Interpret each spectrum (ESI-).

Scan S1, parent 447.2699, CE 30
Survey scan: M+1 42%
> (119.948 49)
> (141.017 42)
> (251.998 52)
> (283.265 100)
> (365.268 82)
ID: No confident match or formula. RT 23.0 min.

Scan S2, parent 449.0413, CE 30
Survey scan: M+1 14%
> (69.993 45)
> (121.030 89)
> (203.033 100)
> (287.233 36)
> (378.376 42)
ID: Not annotated. RT 23.0 min.

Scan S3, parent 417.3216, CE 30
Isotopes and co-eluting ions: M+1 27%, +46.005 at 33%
> (59.014 100) <C2H3O2->
> (67.993 9)
> (183.007 8)
> (186.821 9)
> (310.715 8)
ID: Composition C23H45O6-; not identified further. Estimated probability 0.90. RT 22.8 min.

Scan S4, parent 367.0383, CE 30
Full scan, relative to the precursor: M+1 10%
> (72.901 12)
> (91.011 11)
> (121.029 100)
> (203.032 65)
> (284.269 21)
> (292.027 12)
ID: Unassigned. RT 23.0 min.

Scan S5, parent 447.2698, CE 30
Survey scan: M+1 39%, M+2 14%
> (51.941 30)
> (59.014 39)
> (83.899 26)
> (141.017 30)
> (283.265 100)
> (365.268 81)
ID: No annotation. RT 23.1 min.

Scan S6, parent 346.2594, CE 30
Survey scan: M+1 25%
> (59.014 100) <C2H3O2->
> (84.033 8)
> (121.030 16) <C7H5O2->
> (235.975 22)
ID: Composition C18H36NO5-; not identified further. Estimated probability 0.98. RT 22.8 min.
Candidates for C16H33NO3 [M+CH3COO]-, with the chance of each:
28% Lauryl diethanolamide, CCCCCCCCCCCC(=O)N(CCO)CCO
4% N-[2-(2-hydroxyethoxy)ethyl]dodecanamide, CCCCCCCCCCCC(=O)NCCOCCO
68% other

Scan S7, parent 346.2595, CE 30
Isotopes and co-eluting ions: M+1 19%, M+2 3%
> (59.014 100) <C2H3O2->
> (61.988 5)
> (116.973 2)
> (119.947 5)
> (121.029 10) <C7H5O2->
> (235.974 23)
> (265.048 2)
ID: Composition C18H36NO5-; not identified further. Estimated probability 0.98. RT 23.1 min.
Candidates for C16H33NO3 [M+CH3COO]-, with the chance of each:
28% Lauryl diethanolamide, CCCCCCCCCCCC(=O)N(CCO)CCO
4% N-[2-(2-hydroxyethoxy)ethyl]dodecanamide, CCCCCCCCCCCC(=O)NCCOCCO
68% other

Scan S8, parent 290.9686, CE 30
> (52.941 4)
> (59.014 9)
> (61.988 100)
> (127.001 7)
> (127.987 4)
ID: No annotation. RT 23.1 min.

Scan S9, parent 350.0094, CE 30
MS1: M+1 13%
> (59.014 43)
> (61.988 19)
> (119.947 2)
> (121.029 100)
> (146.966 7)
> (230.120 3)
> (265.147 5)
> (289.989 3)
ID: Unassigned. RT 23.0 min.

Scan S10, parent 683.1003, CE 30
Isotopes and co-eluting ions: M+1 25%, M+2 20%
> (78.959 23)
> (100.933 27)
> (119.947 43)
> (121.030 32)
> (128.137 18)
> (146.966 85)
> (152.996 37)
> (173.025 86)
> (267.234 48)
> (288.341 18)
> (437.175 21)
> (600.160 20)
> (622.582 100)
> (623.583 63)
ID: Not annotated. RT 23.0 min.

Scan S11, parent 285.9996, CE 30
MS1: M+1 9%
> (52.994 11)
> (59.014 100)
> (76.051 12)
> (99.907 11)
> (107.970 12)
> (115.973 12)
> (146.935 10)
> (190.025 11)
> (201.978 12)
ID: No annotation. RT 23.0 min.

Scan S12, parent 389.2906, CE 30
> (59.014 100) <C2H3O2->
> (143.991 3)
ID: Composition C21H41O6-; not identified further. Estimated probability 0.90. RT 23.1 min.

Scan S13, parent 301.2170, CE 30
> (59.014 21) <C2H3O2->
> (72.993 14)
> (121.030 100) <C7H5O2- loss of C13H24>
> (301.217 46) <C20H29O2- precursor>
ID: Ion C20H29O2-, likely [M-H]- of C20H30O2; structure open. Estimated probability 0.94. RT 22.9 min.

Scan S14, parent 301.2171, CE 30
> (59.014 9) <C2H3O2->
> (60.890 7)
> (72.993 8)
> (121.029 100) <C7H5O2- loss of C13H24>
> (301.217 23) <C20H29O2- precursor>
ID: Ion C20H29O2-, likely [M-H]- of C20H30O2; structure open. Estimated probability 0.94. RT 23.1 min.

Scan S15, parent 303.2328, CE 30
> (59.014 71) <C2H3O2->
> (108.939 31)
> (121.029 35) <C7H5O2- loss of C13H26>
> (303.232 100) <C20H31O2- precursor>
ID: Composition C20H31O2-; not identified further. Estimated probability 0.94. RT 23.0 min.

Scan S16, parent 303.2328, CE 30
> (59.014 53) <C2H3O2->
> (88.069 30)
> (121.029 36) <C7H5O2- loss of C13H26>
> (182.037 36)
> (303.234 100) <C20H31O2- precursor>
ID: Composition C20H31O2-; not identified further. Estimated probability 0.94. RT 23.1 min.

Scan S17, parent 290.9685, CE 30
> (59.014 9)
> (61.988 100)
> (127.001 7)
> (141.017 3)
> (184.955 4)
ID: No annotation. RT 23.0 min.

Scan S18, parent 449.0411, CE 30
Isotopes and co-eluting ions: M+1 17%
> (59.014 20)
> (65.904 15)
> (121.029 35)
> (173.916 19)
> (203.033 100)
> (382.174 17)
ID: Unknown. RT 22.9 min.

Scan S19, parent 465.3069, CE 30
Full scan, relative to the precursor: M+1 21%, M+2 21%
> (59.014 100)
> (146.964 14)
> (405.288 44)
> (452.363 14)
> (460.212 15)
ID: No annotation. RT 23.2 min.

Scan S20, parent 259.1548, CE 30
> (94.925 26)
> (121.030 100) <C7H5O2- loss of C6H18O3>
> (250.173 26)
> (259.153 27) <C13H23O5- precursor>
ID: Composition C13H23O5-; not identified further. Estimated probability 0.94. RT 23.2 min.

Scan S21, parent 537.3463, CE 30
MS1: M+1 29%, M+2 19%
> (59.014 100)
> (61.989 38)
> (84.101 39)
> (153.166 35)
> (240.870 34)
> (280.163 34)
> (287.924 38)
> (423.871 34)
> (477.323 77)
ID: Not annotated. RT 22.9 min.

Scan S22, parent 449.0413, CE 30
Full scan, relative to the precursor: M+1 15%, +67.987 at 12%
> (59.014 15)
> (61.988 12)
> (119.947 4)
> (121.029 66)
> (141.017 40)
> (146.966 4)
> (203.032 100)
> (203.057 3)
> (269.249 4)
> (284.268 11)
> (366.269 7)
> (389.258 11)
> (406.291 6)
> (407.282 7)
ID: Unassigned. RT 23.0 min.

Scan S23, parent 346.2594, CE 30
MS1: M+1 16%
> (59.014 100) <C2H3O2->
> (68.888 8)
> (91.014 8)
> (104.027 8)
> (121.030 11) <C7H5O2->
> (235.974 27)
> (260.085 9)
> (270.898 8)
ID: Composition C18H36NO5-; not identified further. Estimated probability 0.98. RT 22.9 min.
Candidates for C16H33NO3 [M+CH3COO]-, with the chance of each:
28% Lauryl diethanolamide, CCCCCCCCCCCC(=O)N(CCO)CCO
4% N-[2-(2-hydroxyethoxy)ethyl]dodecanamide, CCCCCCCCCCCC(=O)NCCOCCO
68% other

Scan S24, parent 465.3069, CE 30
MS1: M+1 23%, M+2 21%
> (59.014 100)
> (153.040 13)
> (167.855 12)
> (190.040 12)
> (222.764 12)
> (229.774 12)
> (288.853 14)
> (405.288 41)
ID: No annotation. RT 22.9 min.

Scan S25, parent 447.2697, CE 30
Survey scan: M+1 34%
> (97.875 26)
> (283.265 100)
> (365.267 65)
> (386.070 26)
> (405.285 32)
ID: No annotation. RT 22.9 min.

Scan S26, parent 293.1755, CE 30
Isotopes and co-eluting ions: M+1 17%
> (61.988 25)
> (136.089 12) <C9H12O-•>
> (192.115 16) <C12H16O2-•>
> (193.160 100) <C13H21O- loss of C4H4O3>
> (208.073 15) <C11H12O4-•>
> (249.187 47)
> (293.175 65) <C17H25O4- precursor>
ID: Composition C17H25O4-; not identified further. Estimated probability 0.99. RT 22.9 min.

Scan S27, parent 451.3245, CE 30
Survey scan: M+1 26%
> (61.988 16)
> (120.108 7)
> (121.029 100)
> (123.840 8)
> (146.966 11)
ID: Not annotated. RT 23.1 min.

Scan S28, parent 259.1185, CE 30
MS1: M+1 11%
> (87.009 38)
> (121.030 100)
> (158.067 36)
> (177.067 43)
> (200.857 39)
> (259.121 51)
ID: No confident match or formula. RT 22.8 min.

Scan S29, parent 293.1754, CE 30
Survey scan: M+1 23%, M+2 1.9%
> (59.014 17) <C2H3O2->
> (61.988 31)
> (177.190 13)
> (193.159 100) <C13H21O- loss of C4H4O3>
> (249.187 51) <C16H25O2- loss of CO2>
> (293.176 82) <C17H25O4- precursor>
ID: Composition C17H25O4-; not identified further. Estimated probability 0.99. RT 23.0 min.

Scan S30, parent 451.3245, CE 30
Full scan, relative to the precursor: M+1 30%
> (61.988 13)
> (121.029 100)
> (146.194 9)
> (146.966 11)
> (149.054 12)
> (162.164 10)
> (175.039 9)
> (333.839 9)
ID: No confident match or formula. RT 22.9 min.

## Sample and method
MS platform: Thermo Orbitrap ID-X Tribrid
Run type: pooled QC
Method: negative mode lipidomics, C18
Sample: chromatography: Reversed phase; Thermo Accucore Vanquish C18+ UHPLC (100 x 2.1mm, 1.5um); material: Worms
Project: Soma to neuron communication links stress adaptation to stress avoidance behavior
